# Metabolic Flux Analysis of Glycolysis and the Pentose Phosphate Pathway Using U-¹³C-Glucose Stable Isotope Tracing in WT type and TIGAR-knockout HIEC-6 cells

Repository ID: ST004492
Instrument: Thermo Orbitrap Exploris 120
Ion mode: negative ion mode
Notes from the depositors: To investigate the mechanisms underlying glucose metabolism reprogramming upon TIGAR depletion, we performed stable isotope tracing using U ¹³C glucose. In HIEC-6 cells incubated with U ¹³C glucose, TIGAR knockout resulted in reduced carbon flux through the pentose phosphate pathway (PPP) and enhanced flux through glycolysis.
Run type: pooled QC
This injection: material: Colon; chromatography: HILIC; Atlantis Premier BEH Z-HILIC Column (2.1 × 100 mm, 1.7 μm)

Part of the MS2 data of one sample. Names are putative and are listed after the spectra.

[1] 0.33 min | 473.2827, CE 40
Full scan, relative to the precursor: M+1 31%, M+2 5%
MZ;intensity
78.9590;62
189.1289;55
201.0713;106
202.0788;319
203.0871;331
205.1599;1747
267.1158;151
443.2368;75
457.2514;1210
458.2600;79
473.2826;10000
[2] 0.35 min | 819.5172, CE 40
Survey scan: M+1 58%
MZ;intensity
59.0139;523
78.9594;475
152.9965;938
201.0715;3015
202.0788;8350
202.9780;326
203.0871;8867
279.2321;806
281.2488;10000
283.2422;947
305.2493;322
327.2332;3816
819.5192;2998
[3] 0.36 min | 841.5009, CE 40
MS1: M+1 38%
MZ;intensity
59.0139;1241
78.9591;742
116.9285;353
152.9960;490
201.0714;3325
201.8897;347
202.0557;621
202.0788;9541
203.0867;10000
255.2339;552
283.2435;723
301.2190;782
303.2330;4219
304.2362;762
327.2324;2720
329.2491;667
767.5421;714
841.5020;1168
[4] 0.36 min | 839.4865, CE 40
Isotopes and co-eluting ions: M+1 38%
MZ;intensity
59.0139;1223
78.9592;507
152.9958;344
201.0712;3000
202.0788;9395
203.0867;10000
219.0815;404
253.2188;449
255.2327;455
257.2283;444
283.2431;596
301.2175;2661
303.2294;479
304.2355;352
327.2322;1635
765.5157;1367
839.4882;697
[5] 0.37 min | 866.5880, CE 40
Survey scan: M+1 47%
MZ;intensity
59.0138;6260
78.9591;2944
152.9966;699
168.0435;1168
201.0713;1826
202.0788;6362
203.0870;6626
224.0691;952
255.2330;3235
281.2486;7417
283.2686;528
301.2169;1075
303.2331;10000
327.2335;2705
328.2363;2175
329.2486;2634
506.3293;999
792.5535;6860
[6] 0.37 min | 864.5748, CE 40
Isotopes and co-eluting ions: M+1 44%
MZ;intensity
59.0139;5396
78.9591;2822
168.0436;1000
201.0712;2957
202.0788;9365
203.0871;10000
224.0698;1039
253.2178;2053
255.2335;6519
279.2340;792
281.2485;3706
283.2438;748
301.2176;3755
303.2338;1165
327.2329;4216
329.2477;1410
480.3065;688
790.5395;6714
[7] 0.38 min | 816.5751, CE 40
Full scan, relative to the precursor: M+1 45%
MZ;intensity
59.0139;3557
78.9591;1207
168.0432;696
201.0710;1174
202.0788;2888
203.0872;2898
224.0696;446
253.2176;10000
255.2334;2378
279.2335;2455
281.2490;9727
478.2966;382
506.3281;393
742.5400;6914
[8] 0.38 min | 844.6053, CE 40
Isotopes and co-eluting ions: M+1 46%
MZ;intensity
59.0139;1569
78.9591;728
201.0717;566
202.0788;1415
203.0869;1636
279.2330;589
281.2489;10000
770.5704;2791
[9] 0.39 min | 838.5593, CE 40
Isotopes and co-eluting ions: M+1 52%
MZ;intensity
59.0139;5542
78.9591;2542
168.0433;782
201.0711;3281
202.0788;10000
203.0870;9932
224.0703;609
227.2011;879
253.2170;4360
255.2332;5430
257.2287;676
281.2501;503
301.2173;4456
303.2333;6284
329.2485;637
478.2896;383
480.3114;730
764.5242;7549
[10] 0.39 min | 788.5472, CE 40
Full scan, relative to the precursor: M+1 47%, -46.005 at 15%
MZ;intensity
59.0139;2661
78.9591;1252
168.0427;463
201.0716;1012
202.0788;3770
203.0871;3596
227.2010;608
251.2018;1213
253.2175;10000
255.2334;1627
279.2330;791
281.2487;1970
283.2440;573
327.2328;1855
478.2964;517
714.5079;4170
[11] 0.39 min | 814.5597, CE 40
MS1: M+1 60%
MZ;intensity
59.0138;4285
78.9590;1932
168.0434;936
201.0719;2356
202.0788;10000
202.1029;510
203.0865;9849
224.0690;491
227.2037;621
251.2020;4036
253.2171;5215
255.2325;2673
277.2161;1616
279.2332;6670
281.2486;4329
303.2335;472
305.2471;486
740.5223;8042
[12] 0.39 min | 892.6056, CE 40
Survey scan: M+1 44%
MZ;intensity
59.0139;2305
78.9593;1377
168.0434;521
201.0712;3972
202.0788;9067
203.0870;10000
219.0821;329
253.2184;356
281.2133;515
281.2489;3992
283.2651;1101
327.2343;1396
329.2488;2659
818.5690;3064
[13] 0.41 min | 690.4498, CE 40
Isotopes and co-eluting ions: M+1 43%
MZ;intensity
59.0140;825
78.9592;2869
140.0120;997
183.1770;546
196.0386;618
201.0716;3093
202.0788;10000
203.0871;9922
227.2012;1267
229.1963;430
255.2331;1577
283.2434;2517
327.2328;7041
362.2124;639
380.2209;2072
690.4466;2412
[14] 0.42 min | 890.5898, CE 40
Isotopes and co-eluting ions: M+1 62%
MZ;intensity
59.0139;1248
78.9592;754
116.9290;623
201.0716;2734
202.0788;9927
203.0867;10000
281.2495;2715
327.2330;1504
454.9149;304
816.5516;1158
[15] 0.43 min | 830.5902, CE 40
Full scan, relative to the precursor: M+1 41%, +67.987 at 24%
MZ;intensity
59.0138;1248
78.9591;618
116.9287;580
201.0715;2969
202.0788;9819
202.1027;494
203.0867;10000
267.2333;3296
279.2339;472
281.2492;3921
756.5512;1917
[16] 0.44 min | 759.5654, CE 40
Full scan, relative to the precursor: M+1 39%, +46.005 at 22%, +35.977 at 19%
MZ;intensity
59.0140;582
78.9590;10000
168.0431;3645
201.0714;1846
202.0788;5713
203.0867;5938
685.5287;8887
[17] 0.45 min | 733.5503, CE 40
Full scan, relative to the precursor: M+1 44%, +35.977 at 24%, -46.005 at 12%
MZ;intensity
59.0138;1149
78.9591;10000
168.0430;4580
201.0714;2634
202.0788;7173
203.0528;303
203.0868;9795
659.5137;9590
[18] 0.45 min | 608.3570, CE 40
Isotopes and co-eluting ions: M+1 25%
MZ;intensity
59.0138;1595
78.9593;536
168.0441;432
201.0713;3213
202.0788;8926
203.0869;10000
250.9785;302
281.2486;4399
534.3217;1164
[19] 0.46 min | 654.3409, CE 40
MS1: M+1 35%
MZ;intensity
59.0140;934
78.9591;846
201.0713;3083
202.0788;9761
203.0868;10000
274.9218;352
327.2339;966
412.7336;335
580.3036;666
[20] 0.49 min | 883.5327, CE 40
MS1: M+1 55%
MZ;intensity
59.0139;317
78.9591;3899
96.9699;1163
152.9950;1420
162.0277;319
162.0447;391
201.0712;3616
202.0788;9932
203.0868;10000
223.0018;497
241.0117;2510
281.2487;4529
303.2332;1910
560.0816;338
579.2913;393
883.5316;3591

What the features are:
1 (473.2827): Likely formula C28H43O4P ([M-H]-, ion C28H42O4P-).
Structure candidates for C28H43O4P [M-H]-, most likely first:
  bis(2,4-ditert-butylphenyl) hydrogen phosphate, CC(C)(C)c1ccc(OP(=O)(O)Oc2ccc(C(C)(C)C)cc2C(C)(C)C)c(C(C)(C)C)c1, p=24%
  bis(3,5-ditert-butyl-4-hydroxyphenyl)phosphinic acid, CC(C)(C)c1cc(P(=O)(O)c2cc(C(C)(C)C)c(O)c(C(C)(C)C)c2)cc(C(C)(C)C)c1O, p=22%
  bis(3,5-ditert-butylphenyl) hydrogen phosphate, CC(C)(C)c1cc(OP(=O)(O)Oc2cc(C(C)(C)C)cc(C(C)(C)C)c2)cc(C(C)(C)C)c1, p=9%
  CC(C)(C)CC(C)(C)c1ccc(OP(=O)(O)Oc2ccc(C(C)(C)CC(C)(C)C)cc2)cc1, p=6%
  something else, p=39%
2 (819.5172): phosphatidylglycerol (or its isomer BMP); PG 18:1_22:6; C46H77O10P; [M-H]-. Double-bond positions are not determined.
3 (841.5009): Assigned ions: 327.2324 C22H31O2-, 303.2330 C20H31O2-, 78.9591 O3P-, 59.0139 C2H3O2-. [M-H]- of PG 20:4_22:6, C48H75O10P (rule-based lipid annotation).
4 (839.4865): [M-H]- of PG 20:5_22:6, C48H73O10P (rule-based lipid annotation).
5 (866.5880): Composition C46H86NNaO10P-; not identified further. Another ion of the same compound would help confirm this.
6 (864.5748): Assigned ions: 790.5395 C45H77NO8P-, 255.2335 C16H31O2-, 59.0139 C2H3O2-. [M+CH3COO]- of PC 38:6, C46H80NO8P (rule-based lipid annotation).
7 (816.5751): Fragments are those of a phosphatidylcholine. Mass fits PC 16:1_18:1, C42H80NO8P, as [M+CH3COO]-. Chain lengths come from the fragments; sn-positions and double-bond positions are open.
8 (844.6053): Lipid: PC 18:1_18:1 (C44H84NO8P, [M+CH3COO]-).
9 (838.5593): Composition C44H82NNaO10P-; not identified further. Another ion of the same compound would help confirm this.
10 (788.5472): Peaks explained: 714.5079 C39H73NO8P-, 253.2175 C16H29O2-. Level 3: PC 16:1_16:1 | C40H76NO8P | [M+CH3COO]-.
11 (814.5597): Main product ions: 740.5223 C41H75NO8P-, 281.2486 C18H33O2-, 279.2332 C18H31O2-, 253.2171 C16H29O2-, 251.2020 C16H27O2-, 59.0138 C2H3O2-. Lipid: PC 34:3 (C42H78NO8P, [M+CH3COO]-).
12 (892.6056): Fragment formulas: 818.5690 C47H81NO8P-, 281.2489 C18H33O2-. Lipid: PC 40:6 (C48H84NO8P, [M+CH3COO]-).
13 (690.4498): Best formula C39H66NO7P as [M-H]-; not identified further.
14 (890.5898): Head-group and chain ions give phosphatidylcholine: PC 18:1_22:6, C48H82NO8P, [M+CH3COO]-.
15 (830.5902): Fragments are those of a phosphatidylcholine. Mass fits PC 17:1_18:1, C43H82NO8P, as [M+CH3COO]-. Double-bond positions are not determined.
16 (759.5654): Peaks explained: 685.5287 C38H74N2O6P-, 168.0431 C4H11NO4P-, 78.9590 O3P-, 59.0140 C2H3O2-. Composition C41H80N2O8P-; not identified further. Likely class: Sphingolipids.
17 (733.5503): Fragments: 659.5137 C36H72N2O6P-, 78.9591 O3P-. Composition C39H78N2O8P-; not identified further.
18 (608.3570): Ion formula probably C29H55NO10P-. Likely class: Glycerophospholipids.
19 (654.3409): Assigned ions: 580.3036 C30H47NO8P-, 327.2339 C22H31O2-, 78.9591 O3P-, 59.0140 C2H3O2-. Ion C33H53NO10P-; neutral C33H54NO10P, RDBE 8; structure open.
20 (883.5327): Fragment formulas: 281.2487 C18H33O2-, 241.0117 C6H10O8P-, 78.9591 O3P-. phosphatidylinositol; PI 18:1_20:4; C47H81O13P; [M-H]-. Chain lengths come from the fragments; sn-positions and double-bond positions are open.
